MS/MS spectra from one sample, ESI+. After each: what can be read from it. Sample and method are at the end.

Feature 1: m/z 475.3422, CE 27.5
{"mz": [67.0550,69.0707,81.0705,93.0705,95.0860,107.0859,109.1015,119.0857,121.1015,123.1173,137.0961,149.1327,165.0911,167.1066,185.1174,205.1223,305.2473,457.3307], "I": [5,3,6,3,5,3,6,3,3,2,13,3,100,3,2,2,6,2], "ion": ["C5H7+","","C6H9+","","C7H11+","","C8H13+","","","","C9H13O+","","C10H13O2+","","","","C20H33O2+",""]}
-> Composition C29H47O5+; not identified further.

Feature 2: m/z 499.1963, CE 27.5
{"mz": [67.0187,153.0182,171.0288,179.0338,481.1855], "I": [2,100,4,5,4], "ion": ["","C7H5O4+","","C9H7O4+",""]}
-> Composition C27H31O9+; not identified further.

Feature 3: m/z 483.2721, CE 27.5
{"mz": [55.0551,57.0344,57.0708,67.0549,69.0707,71.0863,79.0549,81.0706,83.0862,85.1018,93.0703,95.0862,97.0651,97.1017,98.9846,107.0858,111.1174,121.1014,155.0106,311.2579,312.2617,447.2491], "I": [23,8,9,4,22,7,3,4,21,3,2,3,2,16,10,3,3,3,5,100,4,2], "ion": ["C4H7+","C3H5O+","C4H9+","C5H7+","C5H9+","C5H11+","","","C6H11+","","","","","C7H13+","H4O4P+","","","","C3H8O5P+","C19H35O3+","",""]}
-> Ion C22H44O9P+, likely [M+H]+ of C22H43O9P; structure open.

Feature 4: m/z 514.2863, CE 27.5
{"mz": [57.0343,61.0293,67.0551,69.0343,69.0707,79.0549,81.0706,85.0290,85.0654,93.0704,95.0860,97.0290,99.0811,109.0289,111.1173,127.0392,137.1325,145.0497,155.1431,163.0601,173.1541,185.1544], "I": [3,3,7,6,9,5,100,26,2,2,33,8,4,3,4,6,47,10,22,7,3,3], "ion": ["","","C5H7+","C4H5O+","C5H9+","C6H7+","C6H9+","C4H5O2+","","","C7H11+","C5H5O2+","C6H11O+","","C8H15+","C6H7O3+","C10H17+","C6H9O4+","C10H19O+","C6H11O5+","",""]}
-> Ion C22H44NO12+, likely [M+NH4]+ of C22H40O12; structure open.

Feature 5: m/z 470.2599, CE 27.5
{"mz": [57.0343,57.0707,69.0343,69.0706,81.0706,85.0290,85.1018,87.0447,95.0859,97.0289,113.0964,115.0393,133.0496,141.1274,145.0489,159.1380], "I": [5,4,17,2,3,12,14,11,3,14,23,18,18,22,2,100], "ion": ["C3H5O+","","C4H5O+","","","C4H5O2+","C6H13+","C4H7O2+","","C5H5O2+","C7H13O+","C5H7O3+","C5H9O4+","C9H17O+","","C9H19O2+"]}
-> Ion C20H40NO11+, likely [M+NH4]+ of C20H36O11; structure open.

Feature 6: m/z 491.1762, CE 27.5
{"mz": [81.0341,89.0391,117.0338,135.0441,145.0285,163.0390,181.0497,307.0808,325.0923], "I": [2,5,7,13,11,100,4,2,5], "ion": ["","C7H5+","C8H5O+","C8H7O2+","C9H5O2+","C9H7O3+","","","C15H17O8+"]}
-> Composition C21H31O13+; not identified further.

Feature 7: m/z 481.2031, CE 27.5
{"mz": [61.0293,69.0343,81.0343,85.0291,97.0290,108.0811,109.0288,127.0391,136.0757,140.0342,140.0706,145.0496,152.0704,163.0602,164.0708,178.0863,182.0813,206.0813,218.0814,248.0921,284.1132,302.1235], "I": [8,19,7,100,35,7,12,24,11,8,62,41,9,21,13,15,86,45,5,9,9,21], "ion": ["C2H5O2+","C4H5O+","C5H5O+","C4H5O2+","C5H5O2+","C7H10N+","C6H5O2+","C6H7O3+","C8H10NO+","C6H6NO3+","C7H10NO2+","C6H9O4+","C8H10NO2+","C6H11O5+","C9H10NO2+","C10H12NO2+","C9H12NO3+","C11H12NO3+","C12H12NO3+","C13H14NO4+","C13H18NO6+","C13H20NO7+"]}
-> Ion C19H33N2O12+, likely [M+NH4]+ of C19H29NO12; structure open.

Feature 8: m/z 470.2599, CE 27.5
{"mz": [57.0343,57.0708,69.0343,81.0706,85.0290,85.1018,87.0446,95.0857,97.0289,113.0964,115.0393,133.0497,141.1274,150.0760,159.1380], "I": [6,5,19,5,14,15,13,3,13,27,19,19,23,2,100], "ion": ["C3H5O+","C4H9+","C4H5O+","C6H9+","C4H5O2+","C6H13+","C4H7O2+","","C5H5O2+","C7H13O+","C5H7O3+","C5H9O4+","C9H17O+","","C9H19O2+"]}
-> Ion C20H40NO11+, likely [M+NH4]+ of C20H36O11; structure open. Likely class: Fatty Acyls.

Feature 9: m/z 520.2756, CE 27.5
{"mz": [69.0343,91.0548,105.0703,107.0860,115.0394,117.0702,119.0858,121.1014,129.0700,131.0857,133.0497,133.1014,135.0804,143.0856,144.0934,145.1012,147.1168,149.1326,158.1091,173.1326,175.1483,191.1430], "I": [6,11,12,11,4,6,13,12,5,21,5,6,4,10,4,15,7,8,13,29,5,100], "ion": ["C4H5O+","C7H7+","C8H9+","C8H11+","C5H7O3+","C9H9+","C9H11+","C9H13+","C10H9+","C10H11+","C5H9O4+","C10H13+","C9H11O+","C11H11+","","C11H13+","C11H15+","C11H17+","C12H14+•","C13H17+","C13H19+","C13H19O+"]}
-> Ion C24H42NO11+, likely [M+NH4]+ of C24H38O11; structure open.
Chance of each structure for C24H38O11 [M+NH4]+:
  10% CC(=O)C=CC1=C(C)C(OC2OC(COC3OCC(O)C(O)C3O)C(O)C(O)C2O)CCC1(C)C
  90% something else

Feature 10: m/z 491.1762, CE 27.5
{"mz": [81.0341,89.0391,117.0338,135.0441,145.0285,163.0390,181.0497,307.0808,325.0923], "I": [2,5,7,13,11,100,4,2,5], "ion": ["","C7H5+","C8H5O+","C8H7O2+","C9H5O2+","C9H7O3+","","","C15H17O8+"]}
-> Composition C21H31O13+; not identified further.

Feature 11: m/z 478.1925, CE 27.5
{"mz": [69.0341,85.0289,89.0393,97.0289,101.0602,105.0703,107.0494,109.0291,115.0393,117.0336,127.0391,131.0856,135.0441,145.0285,145.0494,163.0390,164.0425,181.0497,197.0810,299.1124,323.1115,325.0907], "I": [3,5,3,4,4,3,4,4,2,4,3,9,9,10,3,100,4,5,3,3,3,3], "ion": ["","C4H5O2+","","","","","","C6H5O2+","","C8H5O+","","C10H11+","C8H7O2+","C9H5O2+","","C9H7O3+","","C9H9O4+","","","",""]}
-> Ion C20H32NO12+, likely [M+NH4]+ of C20H28O12; structure open.

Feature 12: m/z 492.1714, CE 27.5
{"mz": [69.0343,81.0341,85.0290,97.0288,99.0444,117.0336,131.0492,135.0442,139.0390,145.0287,163.0390,163.0746,181.0497,185.0597,213.0548,231.0652,259.0601,265.0701,277.0706,295.0806,307.0817,325.0908], "I": [8,5,8,4,4,4,6,14,5,9,100,4,14,3,5,10,15,3,8,6,3,6], "ion": ["C4H5O+","C5H5O+","C4H5O2+","C5H5O2+","C5H7O2+","C8H5O+","C9H7O+","C8H7O2+","C7H7O3+","C9H5O2+","C9H7O3+","","C9H9O4+","","C13H9O3+","C13H11O4+","C14H11O5+","","","","",""]}
-> Ion C20H30NO13+, likely [M+NH4]+ of C20H26O13; structure open.

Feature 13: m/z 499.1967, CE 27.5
{"mz": [67.0187,68.9979,139.0390,153.0182,173.0598,179.0339,199.0753,201.0544,295.0601,311.1281,313.1429,329.1380,355.1539,421.1646,437.1589,439.1751,463.1759,481.1859], "I": [2,2,6,100,11,2,2,3,6,4,2,3,4,5,3,16,2,8], "ion": ["","","C7H7O3+","C7H5O4+","C11H9O2+","","","","C17H11O5+","C19H19O4+","","","","C25H25O6+ (C2H6O3 lost)","","C25H27O7+ (C2H4O2 lost)","","C27H29O8+ (H2O lost)"]}
-> Composition C27H31O9+; not identified further.

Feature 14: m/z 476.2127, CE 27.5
{"mz": [57.0344,59.0500,69.0343,73.0291,81.0341,85.0290,87.0447,97.0289,105.0705,109.0287,115.0393,124.0522,127.0390,133.0496,137.0598,145.0496,150.0761,165.0911,189.0911,201.0914,207.1013,259.0808], "I": [23,5,75,6,3,57,57,65,8,3,91,9,7,100,17,13,14,40,5,4,3,4], "ion": ["C3H5O+","C3H7O+","C4H5O+","C3H5O2+","","C4H5O2+","C4H7O2+","C5H5O2+","C8H9+","","C5H7O3+","","C6H7O3+","C5H9O4+","C8H9O2+","C6H9O4+","C5H12NO4+","C10H13O2+","C12H13O2+","","","C11H15O7+"]}
-> Ion C21H34NO11+, likely [M+NH4]+ of C21H30O11; structure open.
Chance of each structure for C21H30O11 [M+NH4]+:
  50% 2-Methoxy-4-allylphenyl 6-O-apio-furanosyl-glucopyranoside, C=CCc1ccc(OC2OC(COC3OCC(O)(CO)C3O)C(O)C(O)C2O)c(OC)c1
  4% Gein, C=CCc1ccc(OC2OC(COC3OCC(O)C(O)C3O)C(O)C(O)C2O)c(OC)c1
  46% something else

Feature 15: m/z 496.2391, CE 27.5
{"mz": [57.0344,69.0343,73.0292,75.0448,81.0705,85.0290,87.0447,91.0547,93.0705,95.0495,95.0861,97.0289,111.0808,115.0393,121.1015,133.0497,139.1118,145.0495,149.0961,167.1068,185.1176,281.1384], "I": [15,32,12,10,14,37,18,11,70,10,9,34,11,33,100,29,25,11,21,84,9,10], "ion": ["C3H5O+","C4H5O+","C3H5O2+","C3H7O2+","C6H9+","C4H5O2+","C4H7O2+","C7H7+","C7H9+","C6H7O+","C7H11+","C5H5O2+","C7H11O+","C5H7O3+","C9H13+","C5H9O4+","C9H15O+","C6H9O4+","C10H13O+","C10H15O2+","C10H17O3+",""]}
-> Ion C21H38NO12+, likely [M+NH4]+ of C21H34O12; structure open.

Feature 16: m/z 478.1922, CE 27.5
{"mz": [70.0659,74.0244,85.0290,95.0497,107.0494,123.0442,126.0551,135.0444,151.0390,163.0390,164.0424,165.0551,167.0709,220.0971,238.1075,249.0763,252.1228,266.1026,284.1129,298.1285,316.1393,478.1962], "I": [12,20,17,29,18,15,14,17,38,100,45,31,14,33,53,17,19,31,27,61,19,14], "ion": ["C4H8N+","C2H4NO2+","C4H5O2+","C6H7O+","C7H7O+","C7H7O2+","C6H8NO2+","C8H7O2+","C8H7O3+","C9H7O3+","","C9H9O3+","C9H11O3+","C12H14NO3+","C12H16NO4+","C13H13O5+","C13H18NO4+","C13H16NO5+","C13H18NO6+","C14H20NO6+","C14H22NO7+","precursor"]}
-> Composition C20H32NO12+; not identified further.

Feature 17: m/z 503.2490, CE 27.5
{"mz": [69.0343,69.0707,85.0291,86.0971,93.0704,95.0861,105.0702,107.0860,121.0651,121.1016,133.1012,135.0807,137.0599,147.1169,149.0963,149.1327,163.0391,163.0754,173.1323,175.0755,191.1431,209.1537], "I": [4,11,7,5,11,7,4,9,11,9,10,8,17,25,5,6,14,7,8,7,100,16], "ion": ["C4H5O+","C5H9+","C4H5O2+","","C7H9+","C7H11+","C8H9+","C8H11+","C8H9O+","C9H13+","C10H13+","C9H11O+","C8H9O2+","C11H15+","C10H13O+","C11H17+","C9H7O3+","C10H11O2+","C13H17+","C11H11O2+","C13H19O+","C13H21O2+"]}
-> Ion C24H39O11+, likely [M+H]+ of C24H38O11; structure open.

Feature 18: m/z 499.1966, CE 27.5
{"mz": [67.0186,139.0390,153.0182,173.0598,179.0338,199.0754,201.0544,295.0602,311.1279,313.1436,329.1377,355.1540,421.1647,437.1597,439.1752,463.1749,481.1859], "I": [2,7,100,10,2,3,4,5,4,2,3,4,6,3,16,2,8], "ion": ["","C7H7O3+","C7H5O4+","C11H9O2+","","","","C17H11O5+","","","","C21H23O5+","C25H25O6+ (C2H6O3 lost)","","C25H27O7+ (C2H4O2 lost)","","C27H29O8+ (H2O lost)"]}
-> Composition C27H31O9+; not identified further.

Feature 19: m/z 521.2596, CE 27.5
{"mz": [81.0704,85.0290,93.0705,95.0860,99.0807,105.0702,107.0859,109.1016,121.0649,121.1013,123.0805,131.0858,133.1012,135.0804,149.0961,149.1323,151.1114,163.1480,173.1326,191.1429,209.1535,227.1644], "I": [6,5,9,9,9,5,21,6,9,16,9,5,12,8,29,8,9,14,13,35,100,18], "ion": ["C6H9+","C4H5O2+","C7H9+","C7H11+","C6H11O+","C8H9+","C8H11+","C8H13+","C8H9O+","C9H13+","C8H11O+","C10H11+","C10H13+","C9H11O+","C10H13O+","C11H17+","C10H15O+","C12H19+","C13H17+","C13H19O+","C13H21O2+","C13H23O3+"]}
-> Composition C24H41O12+; not identified further.

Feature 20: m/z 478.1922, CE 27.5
{"mz": [69.0343,81.0341,83.0498,85.0290,89.0390,97.0289,101.0601,105.0703,107.0496,109.0287,117.0338,123.0808,131.0859,135.0441,145.0285,145.0494,163.0390,164.0427,181.0498,285.0963,299.1137], "I": [3,2,3,5,3,3,3,2,3,2,5,2,4,10,8,2,100,3,5,3,5], "ion": ["","","","C4H5O2+","","","","","","","C8H5O+","","","C8H7O2+","C9H5O2+","","C9H7O3+","","C9H9O4+","","C14H19O7+"]}
-> Ion C20H32NO12+, likely [M+NH4]+ of C20H28O12; structure open.

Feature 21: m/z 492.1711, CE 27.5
{"mz": [69.0343,81.0342,85.0290,87.0446,89.0392,97.0288,103.0546,105.0701,107.0494,115.0393,117.0338,131.0492,133.0501,133.0650,135.0441,145.0285,163.0390,163.0753,164.0424,181.0493,307.0809,325.0915], "I": [6,3,5,3,4,5,11,2,2,4,5,34,3,9,12,10,100,17,7,4,3,7], "ion": ["C4H5O+","","C4H5O2+","","","C5H5O2+","C8H7+","","","","C8H5O+","C9H7O+","","C9H9O+","C8H7O2+","C9H5O2+","C9H7O3+","C10H11O2+","","C9H9O4+","","C15H17O8+"]}
-> Ion C20H30NO13+, likely [M+NH4]+ of C20H26O13; structure open.

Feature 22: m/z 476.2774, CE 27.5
{"mz": [55.0552,62.0609,67.0551,69.0707,79.0550,81.0706,91.0548,93.0705,95.0862,98.9847,105.0703,107.0859,109.1016,119.0860,121.1015,131.0856,135.1172,261.2213,304.2629,317.2480,335.2580,476.2769], "I": [9,23,35,7,18,35,15,22,19,7,12,11,8,7,9,7,6,12,9,7,100,6], "ion": ["C4H7+","C2H8NO+","C5H7+","C5H9+","C6H7+","C6H9+","C7H7+","C7H9+","C7H11+","H4O4P+","C8H9+","C8H11+","C8H13+","C9H11+","C9H13+","C10H11+","C10H15+","C18H29O+","","C21H33O2+","C21H35O3+","precursor"]}
-> Level 3: LPE 18:3 | C23H42NO7P | [M+H]+. Double-bond position and branching are not determined.

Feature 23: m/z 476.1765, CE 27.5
{"mz": [81.0341,89.0390,99.0445,107.0495,117.0338,135.0441,145.0285,147.0439,163.0390,181.0496,307.0808,325.0919], "I": [4,3,6,2,6,11,10,5,100,4,5,8], "ion": ["","","C5H7O2+","","C8H5O+","C8H7O2+","C9H5O2+","C9H7O2+","C9H7O3+","C9H9O4+","","C15H17O8+"]}
-> Ion C20H30NO12+, likely [M+NH4]+ of C20H26O12; structure open.

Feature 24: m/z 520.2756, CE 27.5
{"mz": [69.0344,81.0705,85.0291,91.0547,97.0288,105.0703,115.0393,119.0857,129.0702,131.0857,133.1012,137.0597,143.0854,145.1014,147.1167,158.1091,163.0387,173.0965,173.1326,175.1483,191.1430,209.1534], "I": [5,3,4,8,4,10,3,8,5,25,100,3,10,12,3,13,7,8,49,5,76,3], "ion": ["C4H5O+","","C4H5O2+","C7H7+","C5H5O2+","C8H9+","","C9H11+","C10H9+","C10H11+","C10H13+","","C11H11+","C11H13+","","C12H14+•","C9H7O3+","C12H13O+","C13H17+","C13H19+","C13H19O+",""]}
-> Ion C24H42NO11+, likely [M+NH4]+ of C24H38O11; structure open.

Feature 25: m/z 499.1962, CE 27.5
{"mz": [67.0187,153.0182,163.0390,171.0290,179.0339,337.1434,463.1751,481.1859], "I": [2,100,2,3,7,4,5,2], "ion": ["","C7H5O4+","","","C9H7O4+","","C27H27O7+ (2 H2O lost)",""]}
-> Composition C27H31O9+; not identified further.
